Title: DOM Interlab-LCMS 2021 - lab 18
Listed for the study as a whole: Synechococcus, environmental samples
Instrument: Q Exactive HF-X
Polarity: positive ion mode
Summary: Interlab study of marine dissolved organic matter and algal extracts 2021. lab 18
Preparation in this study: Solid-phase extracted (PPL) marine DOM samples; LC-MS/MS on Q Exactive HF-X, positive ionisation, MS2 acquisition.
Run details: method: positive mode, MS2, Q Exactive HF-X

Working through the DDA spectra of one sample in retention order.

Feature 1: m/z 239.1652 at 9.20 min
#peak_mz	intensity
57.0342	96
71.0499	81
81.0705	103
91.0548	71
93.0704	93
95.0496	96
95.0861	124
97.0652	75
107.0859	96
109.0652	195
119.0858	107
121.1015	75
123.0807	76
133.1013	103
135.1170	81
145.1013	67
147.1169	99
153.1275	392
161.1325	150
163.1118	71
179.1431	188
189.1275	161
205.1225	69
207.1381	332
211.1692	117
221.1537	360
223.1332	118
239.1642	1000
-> Composition C14H23O3+; not identified further.
Peaks:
239.1642 = C14H23O3+ precursor
223.1332 = C13H19O3+ (CH4 lost)
221.1537 = C14H21O2+ (H2O lost)
211.1692 = C13H23O2+ (CO lost)
207.1381 = C13H19O2+ (CH4O lost)
205.1225 = C13H17O2+ (CH6O lost)
189.1275 = C13H17O+ (CH6O2 lost)
179.1431 = C12H19O+ (C2H4O2 lost)
163.1118 = C11H15O+ (C3H8O2 lost)
161.1325 = C12H17+ (C2H6O3 lost)
153.1275 = C10H17O+ (C4H6O2 lost)
147.1169 = C11H15+ (C3H8O3 lost)
145.1013 = C11H13+ (C3H10O3 lost)
135.1170 = C10H15+
133.1013 = C10H13+
123.0807 = C8H11O+
121.1015 = C9H13+
119.0858 = C9H11+
109.0652 = C7H9O+
107.0859 = C8H11+
97.0652 = C6H9O+
95.0861 = C7H11+
95.0496 = C6H7O+
93.0704 = C7H9+
91.0548 = C7H7+
81.0705 = C6H9+
71.0499 = C4H7O+
57.0342 = C3H5O+

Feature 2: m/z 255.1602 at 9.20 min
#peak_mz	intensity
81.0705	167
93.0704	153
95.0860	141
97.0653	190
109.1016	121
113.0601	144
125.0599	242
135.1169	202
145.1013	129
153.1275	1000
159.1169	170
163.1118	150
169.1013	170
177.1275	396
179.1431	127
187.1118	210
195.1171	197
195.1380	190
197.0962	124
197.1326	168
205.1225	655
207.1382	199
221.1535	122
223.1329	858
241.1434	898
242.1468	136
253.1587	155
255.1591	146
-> Composition C14H23O4+; not identified further.
Peaks:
255.1591 = C14H23O4+ precursor
241.1434 = C13H21O4+ (CH2 lost)
223.1329 = C13H19O3+ (CH4O lost)
207.1382 = C13H19O2+ (CH4O2 lost)
205.1225 = C13H17O2+ (CH6O2 lost)
195.1380 = C12H19O2+ (C2H4O2 lost)
187.1118 = C13H15O+ (CH8O3 lost)
179.1431 = C12H19O+ (C2H4O3 lost)
177.1275 = C12H17O+ (C2H6O3 lost)
169.1013 = C13H13+ (CH10O4 lost)
163.1118 = C11H15O+ (C3H8O3 lost)
159.1169 = C12H15+ (C2H8O4 lost)
153.1275 = C10H17O+
145.1013 = C11H13+
135.1169 = C10H15+
125.0599 = C7H9O2+
113.0601 = C6H9O2+
109.1016 = C8H13+
97.0653 = C6H9O+
95.0860 = C7H11+
93.0704 = C7H9+
81.0705 = C6H9+

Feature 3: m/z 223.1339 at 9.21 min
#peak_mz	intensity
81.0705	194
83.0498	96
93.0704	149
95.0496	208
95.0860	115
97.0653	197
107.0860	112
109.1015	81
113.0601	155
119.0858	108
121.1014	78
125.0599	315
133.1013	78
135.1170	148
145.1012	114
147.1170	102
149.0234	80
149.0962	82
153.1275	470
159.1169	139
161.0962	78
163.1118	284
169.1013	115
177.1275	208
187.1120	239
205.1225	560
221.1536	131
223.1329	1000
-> Composition C13H19O3+; not identified further.
Peaks:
223.1329 = C13H19O3+ precursor
205.1225 = C13H17O2+ (H2O lost)
187.1120 = C13H15O+ (2 H2O lost)
177.1275 = C12H17O+ (CH2O2 lost)
169.1013 = C13H13+ (3 H2O lost)
163.1118 = C11H15O+ (C2H4O2 lost)
161.0962 = C11H13O+ (C2H6O2 lost)
159.1169 = C12H15+ (CH2O2 + H2O lost)
153.1275 = C10H17O+ (C3H2O2 lost)
149.0962 = C10H13O+ (C3H6O2 lost)
147.1170 = C11H15+ (C2H4O3 lost)
145.1012 = C11H13+ (C2H6O3 lost)
135.1170 = C10H15+ (C3H4O3 lost)
133.1013 = C10H13+ (C3H6O3 lost)
125.0599 = C7H9O2+ (C6H10O lost)
121.1014 = C9H13+
119.0858 = C9H11+
113.0601 = C6H9O2+
109.1015 = C8H13+
107.0860 = C8H11+
97.0653 = C6H9O+
95.0860 = C7H11+
95.0496 = C6H7O+
93.0704 = C7H9+
83.0498 = C5H7O+
81.0705 = C6H9+

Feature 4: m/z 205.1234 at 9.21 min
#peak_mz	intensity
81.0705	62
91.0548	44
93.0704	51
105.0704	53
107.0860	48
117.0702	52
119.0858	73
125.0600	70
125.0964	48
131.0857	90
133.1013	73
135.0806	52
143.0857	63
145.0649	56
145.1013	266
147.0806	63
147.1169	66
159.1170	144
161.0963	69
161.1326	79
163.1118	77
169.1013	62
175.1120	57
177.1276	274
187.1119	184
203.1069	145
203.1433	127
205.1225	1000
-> Composition C13H17O2+; not identified further.
Peaks:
205.1225 = C13H17O2+ precursor
187.1119 = C13H15O+ (H2O lost)
177.1276 = C12H17O+ (CO lost)
175.1120 = C12H15O+ (CH2O lost)
169.1013 = C13H13+ (2 H2O lost)
163.1118 = C11H15O+ (C2H2O lost)
161.1326 = C12H17+ (CO2 lost)
161.0963 = C11H13O+ (C2H4O lost)
159.1170 = C12H15+ (CH2O2 lost)
147.1169 = C11H15+ (C2H2O2 lost)
147.0806 = C10H11O+ (C3H6O lost)
145.1013 = C11H13+ (C2H4O2 lost)
145.0649 = C10H9O+ (C3H8O lost)
143.0857 = C11H11+ (C2H6O2 lost)
135.0806 = C9H11O+ (C4H6O lost)
133.1013 = C10H13+ (C3H4O2 lost)
131.0857 = C10H11+ (C3H6O2 lost)
125.0964 = C8H13O+ (C5H4O lost)
125.0600 = C7H9O2+ (C6H8 lost)
119.0858 = C9H11+ (C4H6O2 lost)
117.0702 = C9H9+ (C4H8O2 lost)
107.0860 = C8H11+ (C5H6O2 lost)
105.0704 = C8H9+
93.0704 = C7H9+
91.0548 = C7H7+
81.0705 = C6H9+

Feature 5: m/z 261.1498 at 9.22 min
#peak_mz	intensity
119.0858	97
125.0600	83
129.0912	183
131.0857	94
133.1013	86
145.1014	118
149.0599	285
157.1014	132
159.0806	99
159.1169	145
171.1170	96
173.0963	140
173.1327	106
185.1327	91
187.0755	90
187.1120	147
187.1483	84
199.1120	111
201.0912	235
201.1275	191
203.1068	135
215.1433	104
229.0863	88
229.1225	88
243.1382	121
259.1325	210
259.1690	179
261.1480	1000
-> Composition C16H21O3+; not identified further.
Peaks:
261.1480 = C16H21O3+ precursor
243.1382 = C16H19O2+ (H2O lost)
229.1225 = C15H17O2+ (CH4O lost)
215.1433 = C15H19O+ (CH2O2 lost)
203.1068 = C13H15O2+ (C3H6O lost)
201.1275 = C14H17O+ (C2H4O2 lost)
201.0912 = C13H13O2+ (C3H8O lost)
199.1120 = C14H15O+ (C2H6O2 lost)
187.1483 = C14H19+ (C2H2O3 lost)
187.1120 = C13H15O+ (C3H6O2 lost)
187.0755 = C12H11O2+ (C4H10O lost)
185.1327 = C14H17+ (C2H4O3 lost)
173.1327 = C13H17+ (C3H4O3 lost)
173.0963 = C12H13O+ (C4H8O2 lost)
171.1170 = C13H15+ (C3H6O3 lost)
159.1169 = C12H15+
159.0806 = C11H11O+
157.1014 = C12H13+
149.0599 = C9H9O2+
145.1014 = C11H13+
133.1013 = C10H13+
131.0857 = C10H11+
129.0912 = C7H13O2+
125.0600 = C7H9O2+
119.0858 = C9H11+

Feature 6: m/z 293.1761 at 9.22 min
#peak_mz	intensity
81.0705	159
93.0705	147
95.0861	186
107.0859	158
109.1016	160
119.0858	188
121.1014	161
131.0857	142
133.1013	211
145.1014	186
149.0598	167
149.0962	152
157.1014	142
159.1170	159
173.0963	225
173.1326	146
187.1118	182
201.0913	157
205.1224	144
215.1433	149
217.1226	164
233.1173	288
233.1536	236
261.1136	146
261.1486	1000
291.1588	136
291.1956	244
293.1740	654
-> Composition C17H25O4+; not identified further.
Peaks:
293.1740 = C17H25O4+ precursor
261.1486 = C16H21O3+ (CH4O lost)
233.1536 = C15H21O2+ (C2H4O2 lost)
233.1173 = C14H17O3+ (C3H8O lost)
217.1226 = C14H17O2+ (C3H8O2 lost)
215.1433 = C15H19O+ (C2H6O3 lost)
205.1224 = C13H17O2+ (C4H8O2 lost)
187.1118 = C13H15O+
173.1326 = C13H17+
173.0963 = C12H13O+
159.1170 = C12H15+
157.1014 = C12H13+
149.0962 = C10H13O+
149.0598 = C9H9O2+
145.1014 = C11H13+
133.1013 = C10H13+
131.0857 = C10H11+
121.1014 = C9H13+
119.0858 = C9H11+
109.1016 = C8H13+
107.0859 = C8H11+
95.0861 = C7H11+
93.0705 = C7H9+
81.0705 = C6H9+

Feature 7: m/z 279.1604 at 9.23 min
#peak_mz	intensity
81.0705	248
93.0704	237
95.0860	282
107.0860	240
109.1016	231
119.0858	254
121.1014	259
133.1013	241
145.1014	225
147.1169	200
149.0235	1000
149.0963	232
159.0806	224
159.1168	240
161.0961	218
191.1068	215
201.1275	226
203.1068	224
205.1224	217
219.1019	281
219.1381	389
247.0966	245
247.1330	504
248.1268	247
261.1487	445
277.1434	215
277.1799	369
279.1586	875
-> Composition C16H23O4+; not identified further.
Peaks:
279.1586 = C16H23O4+ precursor
261.1487 = C16H21O3+ (H2O lost)
247.1330 = C15H19O3+ (CH4O lost)
219.1381 = C14H19O2+ (C2H4O2 lost)
219.1019 = C13H15O3+ (C3H8O lost)
205.1224 = C13H17O2+ (C3H6O2 lost)
203.1068 = C13H15O2+ (C3H8O2 lost)
201.1275 = C14H17O+ (C2H6O3 lost)
191.1068 = C12H15O2+ (C4H8O2 lost)
161.0961 = C11H13O+
159.1168 = C12H15+
159.0806 = C11H11O+
149.0963 = C10H13O+
149.0235 = C8H5O3+
147.1169 = C11H15+
145.1014 = C11H13+
133.1013 = C10H13+
121.1014 = C9H13+
119.0858 = C9H11+
109.1016 = C8H13+
107.0860 = C8H11+
95.0860 = C7H11+
93.0704 = C7H9+
81.0705 = C6H9+

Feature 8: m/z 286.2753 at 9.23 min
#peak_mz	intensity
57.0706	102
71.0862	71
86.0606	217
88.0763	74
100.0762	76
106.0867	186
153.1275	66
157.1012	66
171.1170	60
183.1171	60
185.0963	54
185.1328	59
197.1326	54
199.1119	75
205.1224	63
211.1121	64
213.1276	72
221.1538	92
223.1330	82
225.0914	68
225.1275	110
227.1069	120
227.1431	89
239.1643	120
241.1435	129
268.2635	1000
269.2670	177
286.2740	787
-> Composition C17H36NO2+; not identified further.
Peaks:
286.2740 = C17H36NO2+ precursor
268.2635 = C17H34NO+ (H2O lost)
153.1275 = C10H17O+
106.0867 = C4H12NO2+
100.0762 = C5H10NO+
88.0763 = C4H10NO+
86.0606 = C4H8NO+
71.0862 = C5H11+
57.0706 = C4H9+

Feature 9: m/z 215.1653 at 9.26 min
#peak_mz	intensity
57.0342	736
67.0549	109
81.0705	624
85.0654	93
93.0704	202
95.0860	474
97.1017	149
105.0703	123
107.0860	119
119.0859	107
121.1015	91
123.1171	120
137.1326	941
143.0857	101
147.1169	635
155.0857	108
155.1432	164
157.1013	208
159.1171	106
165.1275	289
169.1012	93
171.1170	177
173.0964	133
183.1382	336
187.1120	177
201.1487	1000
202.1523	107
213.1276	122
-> Ion C12H23O3+, likely [M+H]+ of C12H22O3; structure open.
Peaks:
201.1487 = C11H21O3+ (CH2 lost)
183.1382 = C11H19O2+ (CH4O lost)
165.1275 = C11H17O+ (CH6O2 lost)
155.1432 = C10H19O+ (C2H4O2 lost)
147.1169 = C11H15+ (CH8O3 lost)
137.1326 = C10H17+ (C2H6O3 lost)
123.1171 = C9H15+ (C3H8O3 lost)
121.1015 = C9H13+ (C3H10O3 lost)
119.0859 = C9H11+ (C3H12O3 lost)
107.0860 = C8H11+
105.0703 = C8H9+
97.1017 = C7H13+
95.0860 = C7H11+
93.0704 = C7H9+
85.0654 = C5H9O+
81.0705 = C6H9+
67.0549 = C5H7+
57.0342 = C3H5O+

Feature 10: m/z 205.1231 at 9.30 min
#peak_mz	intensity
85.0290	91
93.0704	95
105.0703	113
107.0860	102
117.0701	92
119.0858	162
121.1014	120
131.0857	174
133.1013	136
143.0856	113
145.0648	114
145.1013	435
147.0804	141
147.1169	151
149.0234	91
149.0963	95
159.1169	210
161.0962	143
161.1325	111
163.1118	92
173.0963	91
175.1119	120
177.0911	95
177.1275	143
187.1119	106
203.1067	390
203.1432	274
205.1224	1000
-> Composition C13H17O2+; not identified further.
Peaks:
205.1224 = C13H17O2+ precursor
187.1119 = C13H15O+ (H2O lost)
177.1275 = C12H17O+ (CO lost)
177.0911 = C11H13O2+ (C2H4 lost)
175.1119 = C12H15O+ (CH2O lost)
173.0963 = C12H13O+ (CH4O lost)
163.1118 = C11H15O+ (C2H2O lost)
161.1325 = C12H17+ (CO2 lost)
161.0962 = C11H13O+ (C2H4O lost)
159.1169 = C12H15+ (CH2O2 lost)
149.0963 = C10H13O+ (C3H4O lost)
147.1169 = C11H15+ (C2H2O2 lost)
147.0804 = C10H11O+ (C3H6O lost)
145.1013 = C11H13+ (C2H4O2 lost)
145.0648 = C10H9O+ (C3H8O lost)
143.0856 = C11H11+ (C2H6O2 lost)
133.1013 = C10H13+ (C3H4O2 lost)
131.0857 = C10H11+ (C3H6O2 lost)
121.1014 = C9H13+ (C4H4O2 lost)
119.0858 = C9H11+ (C4H6O2 lost)
117.0701 = C9H9+ (C4H8O2 lost)
107.0860 = C8H11+ (C5H6O2 lost)
105.0703 = C8H9+
93.0704 = C7H9+
85.0290 = C4H5O2+

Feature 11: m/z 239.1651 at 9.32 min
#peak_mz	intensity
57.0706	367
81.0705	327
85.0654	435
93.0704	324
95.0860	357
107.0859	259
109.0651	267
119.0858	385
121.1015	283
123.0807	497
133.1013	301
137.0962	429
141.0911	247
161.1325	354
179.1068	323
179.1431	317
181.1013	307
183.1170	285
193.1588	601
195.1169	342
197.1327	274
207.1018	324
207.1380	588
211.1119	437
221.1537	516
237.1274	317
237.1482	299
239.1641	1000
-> Composition C14H23O3+; not identified further.
Peaks:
239.1641 = C14H23O3+ precursor
221.1537 = C14H21O2+ (H2O lost)
207.1380 = C13H19O2+ (CH4O lost)
193.1588 = C13H21O+ (CH2O2 lost)
179.1431 = C12H19O+ (C2H4O2 lost)
179.1068 = C11H15O2+ (C3H8O lost)
161.1325 = C12H17+ (C2H6O3 lost)
141.0911 = C8H13O2+ (C6H10O lost)
137.0962 = C9H13O+
133.1013 = C10H13+
123.0807 = C8H11O+
121.1015 = C9H13+
119.0858 = C9H11+
109.0651 = C7H9O+
107.0859 = C8H11+
95.0860 = C7H11+
93.0704 = C7H9+
85.0654 = C5H9O+
81.0705 = C6H9+
57.0706 = C4H9+

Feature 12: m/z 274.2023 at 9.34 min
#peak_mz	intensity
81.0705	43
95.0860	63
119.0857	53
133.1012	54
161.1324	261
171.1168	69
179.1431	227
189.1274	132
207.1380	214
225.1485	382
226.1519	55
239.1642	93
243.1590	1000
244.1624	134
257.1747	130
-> Composition C14H28NO4+; not identified further.
Peaks:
257.1747 = C14H25O4+ (NH3 lost)
243.1590 = C13H23O4+ (CH5N lost)
239.1642 = C14H23O3+ (H2O + NH3 lost)
225.1485 = C13H21O3+ (CH7NO lost)
207.1380 = C13H19O2+ (CH9NO2 lost)
189.1274 = C13H17O+ (CH11NO3 lost)
179.1431 = C12H19O+ (C2H9NO3 lost)
171.1168 = C13H15+
161.1324 = C12H17+
133.1012 = C10H13+
119.0857 = C9H11+
95.0860 = C7H11+
81.0705 = C6H9+

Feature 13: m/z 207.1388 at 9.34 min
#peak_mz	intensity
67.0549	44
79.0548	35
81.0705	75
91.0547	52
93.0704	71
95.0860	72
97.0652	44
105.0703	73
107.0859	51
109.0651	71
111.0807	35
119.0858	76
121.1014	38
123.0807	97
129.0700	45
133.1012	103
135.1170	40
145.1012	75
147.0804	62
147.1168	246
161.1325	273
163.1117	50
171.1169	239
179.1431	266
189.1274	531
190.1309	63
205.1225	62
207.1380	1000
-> Composition C13H19O2+; not identified further. May be an in-source fragment of 11.
Peaks:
207.1380 = C13H19O2+ precursor
189.1274 = C13H17O+ (H2O lost)
179.1431 = C12H19O+ (CO lost)
171.1169 = C13H15+ (2 H2O lost)
163.1117 = C11H15O+ (C2H4O lost)
161.1325 = C12H17+ (CH2O2 lost)
147.1168 = C11H15+ (C2H4O2 lost)
147.0804 = C10H11O+ (C3H8O lost)
145.1012 = C11H13+ (C2H6O2 lost)
135.1170 = C10H15+ (C3H4O2 lost)
133.1012 = C10H13+ (C3H6O2 lost)
129.0700 = C10H9+ (C3H10O2 lost)
123.0807 = C8H11O+ (C5H8O lost)
121.1014 = C9H13+ (C4H6O2 lost)
119.0858 = C9H11+ (C4H8O2 lost)
111.0807 = C7H11O+ (C6H8O lost)
109.0651 = C7H9O+ (C6H10O lost)
107.0859 = C8H11+
105.0703 = C8H9+
97.0652 = C6H9O+
95.0860 = C7H11+
93.0704 = C7H9+
91.0547 = C7H7+
81.0705 = C6H9+
79.0548 = C6H7+
67.0549 = C5H7+

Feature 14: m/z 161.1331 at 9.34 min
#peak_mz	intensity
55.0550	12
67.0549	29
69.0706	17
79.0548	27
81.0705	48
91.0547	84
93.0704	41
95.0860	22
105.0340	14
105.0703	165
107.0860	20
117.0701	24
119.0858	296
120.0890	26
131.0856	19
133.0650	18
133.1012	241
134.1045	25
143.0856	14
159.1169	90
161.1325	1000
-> Composition C12H17+; not identified further.
Peaks:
161.1325 = C12H17+ precursor
133.1012 = C10H13+ (C2H4 lost)
131.0856 = C10H11+ (C2H6 lost)
119.0858 = C9H11+ (C3H6 lost)
117.0701 = C9H9+ (C3H8 lost)
107.0860 = C8H11+ (C4H6 lost)
105.0703 = C8H9+ (C4H8 lost)
95.0860 = C7H11+ (C5H6 lost)
93.0704 = C7H9+ (C5H8 lost)
91.0547 = C7H7+ (C5H10 lost)
81.0705 = C6H9+ (C6H8 lost)
79.0548 = C6H7+ (C6H10 lost)
69.0706 = C5H9+ (C7H8 lost)
67.0549 = C5H7+ (C7H10 lost)
55.0550 = C4H7+

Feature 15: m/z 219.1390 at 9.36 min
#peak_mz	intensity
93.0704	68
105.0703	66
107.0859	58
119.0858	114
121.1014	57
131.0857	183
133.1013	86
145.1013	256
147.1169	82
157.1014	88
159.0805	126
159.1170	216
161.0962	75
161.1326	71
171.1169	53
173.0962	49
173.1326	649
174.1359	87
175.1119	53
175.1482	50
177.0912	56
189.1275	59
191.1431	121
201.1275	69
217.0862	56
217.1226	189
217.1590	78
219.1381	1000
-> Composition C14H19O2+; not identified further.
Peaks:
219.1381 = C14H19O2+ precursor
201.1275 = C14H17O+ (H2O lost)
191.1431 = C13H19O+ (CO lost)
189.1275 = C13H17O+ (CH2O lost)
177.0912 = C11H13O2+ (C3H6 lost)
175.1482 = C13H19+ (CO2 lost)
175.1119 = C12H15O+ (C2H4O lost)
173.1326 = C13H17+ (CH2O2 lost)
173.0962 = C12H13O+ (C2H6O lost)
171.1169 = C13H15+ (CH4O2 lost)
161.1326 = C12H17+ (C2H2O2 lost)
161.0962 = C11H13O+ (C3H6O lost)
159.1170 = C12H15+ (C2H4O2 lost)
159.0805 = C11H11O+ (C3H8O lost)
157.1014 = C12H13+ (C2H6O2 lost)
147.1169 = C11H15+ (C3H4O2 lost)
145.1013 = C11H13+ (C3H6O2 lost)
133.1013 = C10H13+ (C4H6O2 lost)
131.0857 = C10H11+ (C4H8O2 lost)
121.1014 = C9H13+ (C5H6O2 lost)
119.0858 = C9H11+
107.0859 = C8H11+
105.0703 = C8H9+
93.0704 = C7H9+

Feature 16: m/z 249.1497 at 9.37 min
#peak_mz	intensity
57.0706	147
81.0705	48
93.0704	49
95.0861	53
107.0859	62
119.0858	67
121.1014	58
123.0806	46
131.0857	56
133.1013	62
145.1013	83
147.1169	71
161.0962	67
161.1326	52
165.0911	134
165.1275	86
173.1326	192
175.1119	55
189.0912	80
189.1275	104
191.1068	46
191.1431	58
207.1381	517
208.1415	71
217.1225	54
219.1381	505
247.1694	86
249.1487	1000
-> Ion C15H21O3+, likely [M+H]+ of C15H20O3; structure open.
Peaks:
249.1487 = C15H21O3+ precursor
219.1381 = C14H19O2+ (CH2O lost)
217.1225 = C14H17O2+ (CH4O lost)
207.1381 = C13H19O2+ (C2H2O lost)
191.1431 = C13H19O+ (C2H2O2 lost)
191.1068 = C12H15O2+ (C3H6O lost)
189.1275 = C13H17O+ (C2H4O2 lost)
189.0912 = C12H13O2+ (C3H8O lost)
175.1119 = C12H15O+ (C3H6O2 lost)
173.1326 = C13H17+ (C2H4O3 lost)
165.1275 = C11H17O+ (C4H4O2 lost)
165.0911 = C10H13O2+ (C5H8O lost)
161.1326 = C12H17+ (C3H4O3 lost)
161.0962 = C11H13O+ (C4H8O2 lost)
147.1169 = C11H15+
145.1013 = C11H13+
133.1013 = C10H13+
131.0857 = C10H11+
123.0806 = C8H11O+
121.1014 = C9H13+
119.0858 = C9H11+
107.0859 = C8H11+
95.0861 = C7H11+
93.0704 = C7H9+
81.0705 = C6H9+
57.0706 = C4H9+

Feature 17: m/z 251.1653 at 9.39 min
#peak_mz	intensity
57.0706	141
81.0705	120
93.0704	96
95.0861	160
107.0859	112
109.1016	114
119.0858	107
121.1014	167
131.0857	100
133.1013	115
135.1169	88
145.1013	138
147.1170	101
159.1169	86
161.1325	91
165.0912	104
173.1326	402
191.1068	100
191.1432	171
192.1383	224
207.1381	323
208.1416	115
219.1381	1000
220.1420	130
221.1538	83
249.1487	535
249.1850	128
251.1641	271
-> Ion C15H23O3+, likely [M+H]+ of C15H22O3; structure open.
Peaks:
251.1641 = C15H23O3+ precursor
221.1538 = C14H21O2+ (CH2O lost)
219.1381 = C14H19O2+ (CH4O lost)
207.1381 = C13H19O2+ (C2H4O lost)
191.1432 = C13H19O+ (C2H4O2 lost)
191.1068 = C12H15O2+ (C3H8O lost)
173.1326 = C13H17+ (C2H6O3 lost)
165.0912 = C10H13O2+ (C5H10O lost)
161.1325 = C12H17+ (C3H6O3 lost)
159.1169 = C12H15+ (C3H8O3 lost)
147.1170 = C11H15+
145.1013 = C11H13+
135.1169 = C10H15+
133.1013 = C10H13+
131.0857 = C10H11+
121.1014 = C9H13+
119.0858 = C9H11+
109.1016 = C8H13+
107.0859 = C8H11+
95.0861 = C7H11+
93.0704 = C7H9+
81.0705 = C6H9+
57.0706 = C4H9+

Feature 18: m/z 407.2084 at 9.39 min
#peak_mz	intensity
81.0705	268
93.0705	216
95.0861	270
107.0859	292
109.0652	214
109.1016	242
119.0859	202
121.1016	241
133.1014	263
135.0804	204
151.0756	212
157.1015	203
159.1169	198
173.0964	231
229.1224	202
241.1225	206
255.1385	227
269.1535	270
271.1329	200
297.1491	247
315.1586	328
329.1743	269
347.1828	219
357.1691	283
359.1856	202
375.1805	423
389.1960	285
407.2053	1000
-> Ion C22H31O7+, likely [M+H]+ of C22H30O7; structure open.
Peaks:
407.2053 = C22H31O7+ precursor
389.1960 = C22H29O6+ (H2O lost)
375.1805 = C21H27O6+ (CH4O lost)
359.1856 = C21H27O5+ (CH4O2 lost)
357.1691 = C21H25O5+ (CH6O2 lost)
329.1743 = C20H25O4+ (C2H6O3 lost)
315.1586 = C19H23O4+ (C3H8O3 lost)
297.1491 = C19H21O3+
271.1329 = C17H19O3+
269.1535 = C18H21O2+
255.1385 = C17H19O2+
241.1225 = C16H17O2+
229.1224 = C15H17O2+
173.0964 = C12H13O+
159.1169 = C12H15+
157.1015 = C12H13+
151.0756 = C9H11O2+
135.0804 = C9H11O+
133.1014 = C10H13+
121.1016 = C9H13+
119.0859 = C9H11+
109.1016 = C8H13+
109.0652 = C7H9O+
107.0859 = C8H11+
95.0861 = C7H11+
93.0705 = C7H9+
81.0705 = C6H9+

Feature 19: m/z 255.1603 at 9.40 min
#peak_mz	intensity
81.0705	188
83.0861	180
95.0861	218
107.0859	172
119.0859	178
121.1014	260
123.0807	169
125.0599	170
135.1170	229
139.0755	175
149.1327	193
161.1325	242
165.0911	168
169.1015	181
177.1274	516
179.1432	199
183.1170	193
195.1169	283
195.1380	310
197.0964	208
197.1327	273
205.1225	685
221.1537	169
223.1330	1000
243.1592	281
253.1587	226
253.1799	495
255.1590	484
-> Composition C14H23O4+; not identified further. Possibly formed in the source.
Peaks:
255.1590 = C14H23O4+ precursor
223.1330 = C13H19O3+ (CH4O lost)
205.1225 = C13H17O2+ (CH6O2 lost)
195.1380 = C12H19O2+ (C2H4O2 lost)
183.1170 = C14H15+ (H8O4 lost)
179.1432 = C12H19O+ (C2H4O3 lost)
177.1274 = C12H17O+ (C2H6O3 lost)
169.1015 = C13H13+ (CH10O4 lost)
165.0911 = C10H13O2+ (C4H10O2 lost)
161.1325 = C12H17+ (C2H6O4 lost)
149.1327 = C11H17+
139.0755 = C8H11O2+
135.1170 = C10H15+
125.0599 = C7H9O2+
123.0807 = C8H11O+
121.1014 = C9H13+
119.0859 = C9H11+
107.0859 = C8H11+
95.0861 = C7H11+
83.0861 = C6H11+
81.0705 = C6H9+

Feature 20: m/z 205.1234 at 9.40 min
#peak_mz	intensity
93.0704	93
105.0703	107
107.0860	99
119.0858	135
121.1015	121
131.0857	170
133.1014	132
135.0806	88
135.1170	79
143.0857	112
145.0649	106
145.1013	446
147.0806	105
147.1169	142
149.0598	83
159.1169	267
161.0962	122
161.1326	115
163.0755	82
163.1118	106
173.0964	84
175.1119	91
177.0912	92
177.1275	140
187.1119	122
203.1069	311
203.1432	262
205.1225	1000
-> Composition C13H17O2+; not identified further. Possibly formed in the source.
Peaks:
205.1225 = C13H17O2+ precursor
187.1119 = C13H15O+ (H2O lost)
177.1275 = C12H17O+ (CO lost)
177.0912 = C11H13O2+ (C2H4 lost)
175.1119 = C12H15O+ (CH2O lost)
173.0964 = C12H13O+ (CH4O lost)
163.1118 = C11H15O+ (C2H2O lost)
163.0755 = C10H11O2+ (C3H6 lost)
161.1326 = C12H17+ (CO2 lost)
161.0962 = C11H13O+ (C2H4O lost)
159.1169 = C12H15+ (CH2O2 lost)
149.0598 = C9H9O2+ (C4H8 lost)
147.1169 = C11H15+ (C2H2O2 lost)
147.0806 = C10H11O+ (C3H6O lost)
145.1013 = C11H13+ (C2H4O2 lost)
145.0649 = C10H9O+ (C3H8O lost)
143.0857 = C11H11+ (C2H6O2 lost)
135.1170 = C10H15+ (C3H2O2 lost)
135.0806 = C9H11O+ (C4H6O lost)
133.1014 = C10H13+ (C3H4O2 lost)
131.0857 = C10H11+ (C3H6O2 lost)
121.1015 = C9H13+ (C4H4O2 lost)
119.0858 = C9H11+ (C4H6O2 lost)
107.0860 = C8H11+ (C5H6O2 lost)
105.0703 = C8H9+
93.0704 = C7H9+
